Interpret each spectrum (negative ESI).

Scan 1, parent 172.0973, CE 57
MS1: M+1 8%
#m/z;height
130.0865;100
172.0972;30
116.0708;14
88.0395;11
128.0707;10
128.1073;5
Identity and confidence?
Ion C8H14NO3-, likely [M-H]- of C8H15NO3; structure open. Likely class: Carboxylic acids and derivatives. Confidence 0.99. Retention time: 35 s.
Annotated peaks: 172.0972 C8H14NO3- precursor; 130.0865 C6H12NO2- (loss of C2H2O); 128.1073 C7H14NO- (loss of CO2); 128.0707 C6H10NO2- (loss of C2H4O); 116.0708 C5H10NO2- (loss of C3H4O); 88.0395 C3H6NO2- (loss of C5H8O)
Possible structures for C8H15NO3 [M-H]- (probability): N-acetyl-l-leucine, CC(=O)NC(CC(C)C)C(=O)O 44%; N-Acetyl-allo-isoleucine, CCC(C)C(NC(C)=O)C(=O)O 8%; something else 48%

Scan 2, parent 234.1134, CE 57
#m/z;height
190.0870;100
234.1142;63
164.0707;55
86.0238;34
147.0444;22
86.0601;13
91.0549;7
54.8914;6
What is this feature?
Ion C13H16NO3-, likely [M-H]- of C13H17NO3; structure open. Likely class: Carboxylic acids and derivatives. Confidence 0.99. Retention time: 35 s.
Annotated peaks: 234.1142 C13H16NO3- precursor; 190.0870 C11H12NO2- (loss of C2H4O); 164.0707 C9H10NO2- (loss of C4H6O); 147.0444 C9H7O2- (loss of C4H9NO); 91.0549 C7H7-; 86.0601 C4H8NO-; 86.0238 C3H4NO2-
Possible structures for C13H17NO3 [M-H]- (probability): CC(CC=O)NC(Cc1ccccc1)C(=O)O (in silico) 14%; Phe-C4:0, CCCC(=O)NC(Cc1ccccc1)C(=O)O 6%; something else 80%

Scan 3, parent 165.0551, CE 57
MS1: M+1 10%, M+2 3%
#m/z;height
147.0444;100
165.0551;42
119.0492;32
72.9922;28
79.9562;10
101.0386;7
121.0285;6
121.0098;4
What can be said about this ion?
The ion is C9H9O3-. Confidence 1.00. Retention time: 37 s.
Annotated peaks: 165.0551 C9H9O3- precursor; 147.0444 C9H7O2- (loss of H2O); 121.0285 C7H5O2- (loss of C2H4O); 119.0492 C8H7O- (loss of CH2O2); 101.0386 C8H5- (loss of CH2O2 + H2O); 72.9922 C2HO3- (loss of C7H8)

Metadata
MS platform: Thermo Q Exactive HF hybrid Orbitrap
Run details: material: bacterial growth medium; treatment: Tripelennaminehydrochloride; medium: Brain Heart Infusion; run type: medium control; dose: 20 µM
Dataset: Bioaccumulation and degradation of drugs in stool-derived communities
